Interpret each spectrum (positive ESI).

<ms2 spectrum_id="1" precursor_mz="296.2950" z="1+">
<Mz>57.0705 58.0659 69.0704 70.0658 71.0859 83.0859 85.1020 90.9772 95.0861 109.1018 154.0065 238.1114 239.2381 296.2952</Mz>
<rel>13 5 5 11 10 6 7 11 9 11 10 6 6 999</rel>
<label>"C4H9+" "C3H8N+" "C5H9+" "C4H8N+" "C5H11+" "C6H11+" "C6H13+" "" "C7H11+" "C8H13+" "" "" "C16H31O+ (loss of C3H7N)" "C19H38NO+ (precursor)"</label>
</ms2>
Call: The ion is C19H38NO+. Estimated probability 0.95. tR 0.2 min.

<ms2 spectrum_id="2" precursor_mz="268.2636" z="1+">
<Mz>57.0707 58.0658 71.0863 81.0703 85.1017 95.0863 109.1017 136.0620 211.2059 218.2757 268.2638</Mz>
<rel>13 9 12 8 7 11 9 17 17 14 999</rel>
<label>"C4H9+" "C3H8N+" "C5H11+" "C6H9+" "C6H13+" "C7H11+" "C8H13+" "" "C14H27O+ (loss of C3H7N)" "" "C17H34NO+ (precursor)"</label>
</ms2>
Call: The ion is C17H34NO+. Estimated probability 1.00. tR 0.3 min.

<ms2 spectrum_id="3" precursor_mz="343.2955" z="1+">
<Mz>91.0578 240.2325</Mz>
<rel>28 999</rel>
<label>"" "C15H30NO+"</label>
</ms2>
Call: The ion is C19H39N2O3+. Likely class: Carboxylic acids and derivatives. Estimated probability 1.00. tR 0.4 min.

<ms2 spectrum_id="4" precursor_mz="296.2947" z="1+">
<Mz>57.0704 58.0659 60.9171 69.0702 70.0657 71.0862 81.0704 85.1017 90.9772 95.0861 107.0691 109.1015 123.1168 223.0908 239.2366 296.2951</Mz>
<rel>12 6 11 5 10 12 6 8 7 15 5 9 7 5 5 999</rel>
<label>"C4H9+" "C3H8N+" "" "C5H9+" "C4H8N+" "C5H11+" "C6H9+" "C6H13+" "" "C7H11+" "" "C8H13+" "C9H15+" "" "" "C19H38NO+ (precursor)"</label>
</ms2>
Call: The ion is C19H38NO+. Estimated probability 0.95. tR 0.4 min.

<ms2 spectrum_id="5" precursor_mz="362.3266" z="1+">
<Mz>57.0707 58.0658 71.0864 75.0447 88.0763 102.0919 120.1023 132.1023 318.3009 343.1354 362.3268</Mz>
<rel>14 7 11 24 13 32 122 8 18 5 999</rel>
<label>"C4H9+" "C3H8N+" "C5H11+" "C3H7O2+" "C4H10NO+" "C5H12NO+" "C5H14NO2+" "C6H14NO2+" "C18H40NO3+ (loss of C2H4O)" "" "C20H44NO4+ (precursor)"</label>
</ms2>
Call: The ion is C20H44NO4+. Likely class: Organonitrogen compounds. Estimated probability 1.00. tR 0.4 min.

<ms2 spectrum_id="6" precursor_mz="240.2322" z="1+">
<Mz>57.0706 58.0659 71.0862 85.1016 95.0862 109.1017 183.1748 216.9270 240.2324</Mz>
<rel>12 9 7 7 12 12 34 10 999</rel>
<label>"C4H9+" "C3H8N+" "C5H11+" "C6H13+" "C7H11+" "C8H13+" "C12H23O+ (loss of C3H7N)" "" "C15H30NO+ (precursor)"</label>
</ms2>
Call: The ion is C15H30NO+. Estimated probability 1.00. tR 0.5 min.

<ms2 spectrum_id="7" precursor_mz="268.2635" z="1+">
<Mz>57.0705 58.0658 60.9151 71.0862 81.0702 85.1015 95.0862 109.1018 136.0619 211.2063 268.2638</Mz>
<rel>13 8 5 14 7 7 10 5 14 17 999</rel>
<label>"C4H9+" "C3H8N+" "" "C5H11+" "C6H9+" "C6H13+" "C7H11+" "C8H13+" "" "C14H27O+ (loss of C3H7N)" "C17H34NO+ (precursor)"</label>
</ms2>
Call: The ion is C17H34NO+. Estimated probability 1.00. tR 0.5 min.

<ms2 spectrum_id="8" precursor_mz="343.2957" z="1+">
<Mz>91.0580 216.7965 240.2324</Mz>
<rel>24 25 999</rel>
<label>"" "" "C15H30NO+"</label>
</ms2>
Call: The ion is C19H39N2O3+. Likely class: Carboxylic acids and derivatives. Estimated probability 1.00. tR 0.6 min.

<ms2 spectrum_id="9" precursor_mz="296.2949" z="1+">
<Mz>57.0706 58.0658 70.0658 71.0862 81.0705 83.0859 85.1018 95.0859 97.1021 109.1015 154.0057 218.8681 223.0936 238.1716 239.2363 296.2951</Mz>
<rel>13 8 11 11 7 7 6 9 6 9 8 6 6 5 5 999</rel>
<label>"C4H9+" "C3H8N+" "C4H8N+" "C5H11+" "C6H9+" "C6H11+" "C6H13+" "C7H11+" "C7H13+" "C8H13+" "" "" "" "" "" "C19H38NO+ (precursor)"</label>
</ms2>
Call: The ion is C19H38NO+. Estimated probability 0.95. tR 0.8 min.

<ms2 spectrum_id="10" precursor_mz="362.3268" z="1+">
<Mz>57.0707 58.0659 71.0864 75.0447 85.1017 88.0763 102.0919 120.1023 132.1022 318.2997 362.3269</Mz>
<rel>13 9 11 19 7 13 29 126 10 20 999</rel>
<label>"C4H9+" "C3H8N+" "C5H11+" "C3H7O2+" "C6H13+" "C4H10NO+" "C5H12NO+" "C5H14NO2+" "C6H14NO2+" "" "C20H44NO4+ (precursor)"</label>
</ms2>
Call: The ion is C20H44NO4+. Likely class: Organonitrogen compounds. Estimated probability 1.00. tR 0.8 min.

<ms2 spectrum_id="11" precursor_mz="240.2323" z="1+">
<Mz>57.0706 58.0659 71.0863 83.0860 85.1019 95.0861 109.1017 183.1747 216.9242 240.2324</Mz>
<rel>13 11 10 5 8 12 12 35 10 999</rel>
<label>"C4H9+" "C3H8N+" "C5H11+" "C6H11+" "C6H13+" "C7H11+" "C8H13+" "C12H23O+ (loss of C3H7N)" "" "C15H30NO+ (precursor)"</label>
</ms2>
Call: The ion is C15H30NO+. Estimated probability 1.00. tR 0.8 min.

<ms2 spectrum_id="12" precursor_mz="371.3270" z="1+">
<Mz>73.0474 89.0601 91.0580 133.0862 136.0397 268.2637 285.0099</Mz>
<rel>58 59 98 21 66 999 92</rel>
<label>"" "" "" "" "" "C17H34NO+" ""</label>
</ms2>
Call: The ion is C21H43N2O3+. Estimated probability 1.00. tR 0.9 min.

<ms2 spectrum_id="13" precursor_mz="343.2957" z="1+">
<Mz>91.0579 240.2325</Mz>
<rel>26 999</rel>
<label>"" "C15H30NO+"</label>
</ms2>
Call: The ion is C19H39N2O3+. Likely class: Carboxylic acids and derivatives. Estimated probability 1.00. tR 1.0 min.

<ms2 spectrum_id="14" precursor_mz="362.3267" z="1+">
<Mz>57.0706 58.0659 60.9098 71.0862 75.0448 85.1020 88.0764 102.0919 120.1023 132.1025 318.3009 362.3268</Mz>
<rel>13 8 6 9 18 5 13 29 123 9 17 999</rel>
<label>"C4H9+" "C3H8N+" "" "C5H11+" "C3H7O2+" "C6H13+" "C4H10NO+" "C5H12NO+" "C5H14NO2+" "C6H14NO2+" "C18H40NO3+ (loss of C2H4O)" "C20H44NO4+ (precursor)"</label>
</ms2>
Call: The ion is C20H44NO4+. Likely class: Organonitrogen compounds. Estimated probability 1.00. tR 1.0 min.

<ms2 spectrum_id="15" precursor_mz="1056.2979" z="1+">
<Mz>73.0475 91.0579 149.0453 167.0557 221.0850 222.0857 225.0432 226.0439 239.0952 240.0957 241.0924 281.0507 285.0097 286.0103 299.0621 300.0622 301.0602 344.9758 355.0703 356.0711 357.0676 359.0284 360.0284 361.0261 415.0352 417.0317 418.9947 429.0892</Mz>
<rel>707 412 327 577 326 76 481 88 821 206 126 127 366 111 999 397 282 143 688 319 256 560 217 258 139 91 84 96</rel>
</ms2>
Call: No annotation. tR 1.0 min.

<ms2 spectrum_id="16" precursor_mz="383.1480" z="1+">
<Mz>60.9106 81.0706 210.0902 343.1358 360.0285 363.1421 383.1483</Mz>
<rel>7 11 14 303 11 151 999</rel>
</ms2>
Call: Unassigned. tR 1.0 min.

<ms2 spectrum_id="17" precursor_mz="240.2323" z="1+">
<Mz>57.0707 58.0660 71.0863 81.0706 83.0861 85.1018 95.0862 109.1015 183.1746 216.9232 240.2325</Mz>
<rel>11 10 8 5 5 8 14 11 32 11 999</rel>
<label>"C4H9+" "C3H8N+" "C5H11+" "C6H9+" "C6H11+" "C6H13+" "C7H11+" "C8H13+" "C12H23O+ (loss of C3H7N)" "" "C15H30NO+ (precursor)"</label>
</ms2>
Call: The ion is C15H30NO+. Estimated probability 1.00. tR 1.0 min.

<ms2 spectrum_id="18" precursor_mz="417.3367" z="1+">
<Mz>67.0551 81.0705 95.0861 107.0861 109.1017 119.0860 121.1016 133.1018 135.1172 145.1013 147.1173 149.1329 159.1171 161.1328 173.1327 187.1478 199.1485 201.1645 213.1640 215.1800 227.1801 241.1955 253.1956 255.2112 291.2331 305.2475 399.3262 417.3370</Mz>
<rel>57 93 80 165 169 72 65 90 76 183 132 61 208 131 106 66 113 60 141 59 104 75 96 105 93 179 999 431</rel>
<label>"C5H7+" "C6H9+" "C7H11+" "C8H11+" "C8H13+" "C9H11+" "C9H13+" "C10H13+" "C10H15+" "C11H13+" "C11H15+" "C11H17+" "C12H15+" "C12H17+" "C13H17+" "" "C15H19+" "C15H21+" "C16H21+" "C16H23+" "C17H23+" "C18H25+" "" "C19H27+" "C19H31O2+" "" "C27H43O2+ (loss of H2O)" "C27H45O3+ (precursor)"</label>
</ms2>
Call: The ion is C27H45O3+. Likely class: Steroids and steroid derivatives. May be an in-source fragment. Estimated probability 1.00. tR 1.1 min.

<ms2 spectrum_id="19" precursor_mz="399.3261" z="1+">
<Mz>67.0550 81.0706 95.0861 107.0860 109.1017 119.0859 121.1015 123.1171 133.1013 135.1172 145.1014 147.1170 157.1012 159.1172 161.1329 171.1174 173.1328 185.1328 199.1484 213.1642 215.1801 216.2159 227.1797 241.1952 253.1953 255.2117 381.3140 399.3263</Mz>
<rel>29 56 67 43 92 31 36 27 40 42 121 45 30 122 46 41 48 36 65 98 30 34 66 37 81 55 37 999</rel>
<label>"C5H7+" "C6H9+" "C7H11+" "C8H11+" "C8H13+" "C9H11+" "C9H13+" "C9H15+" "C10H13+" "C10H15+" "C11H13+" "C11H15+" "C12H13+" "C12H15+" "C12H17+" "C13H15+" "C13H17+" "C14H17+" "C15H19+" "C16H21+" "C16H23+" "" "C17H23+" "C18H25+" "C19H25+" "C19H27+" "" "C27H43O2+ (precursor)"</label>
</ms2>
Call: The ion is C27H43O2+. Likely class: Steroids and steroid derivatives. May be an in-source fragment. Estimated probability 1.00. tR 1.1 min.

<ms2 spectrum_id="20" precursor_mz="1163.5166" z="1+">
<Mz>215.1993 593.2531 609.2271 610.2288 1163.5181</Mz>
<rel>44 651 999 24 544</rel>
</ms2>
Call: Unknown. tR 1.2 min.

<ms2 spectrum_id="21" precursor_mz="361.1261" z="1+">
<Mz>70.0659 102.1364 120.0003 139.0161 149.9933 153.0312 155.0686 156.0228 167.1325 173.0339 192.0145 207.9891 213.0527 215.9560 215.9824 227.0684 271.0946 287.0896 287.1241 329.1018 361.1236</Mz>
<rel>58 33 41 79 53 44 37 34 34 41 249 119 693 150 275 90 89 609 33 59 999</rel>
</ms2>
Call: No confident match or formula. tR 1.2 min.

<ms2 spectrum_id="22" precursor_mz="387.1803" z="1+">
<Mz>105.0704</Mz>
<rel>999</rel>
<label>"C8H9+"</label>
</ms2>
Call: The ion is C22H27O6+. Estimated probability 0.98. tR 1.3 min.
Chance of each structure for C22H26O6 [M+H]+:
Cc1ccc(C2OC3COC(c4ccc(C)cc4)OC3C(C(O)CO)O2)cc1 (0.35)
none of these (0.65)

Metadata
Organism: Danio rerio
Mass spectrometer: Thermo Q Exactive HF-X Orbitrap
Preparation in this study: Whole zebrafish (4 weeks) homogenized in MTBE/methanol/water; upper phase dried, reconstituted in IPA. Reversed-phase C18 UPLC, Q Exactive, positive/negative switching, data-dependent MS/MS; LipidSearch.
Sample: method: reversed phase C18, positive/negative switching, lipidomics; genotype: wild type; time: 4 weeks; material: muscle; chromatography: Reversed phase; ACQUITY UPLC BEH C18 (100 x 2.1mm,1.7um)
Project: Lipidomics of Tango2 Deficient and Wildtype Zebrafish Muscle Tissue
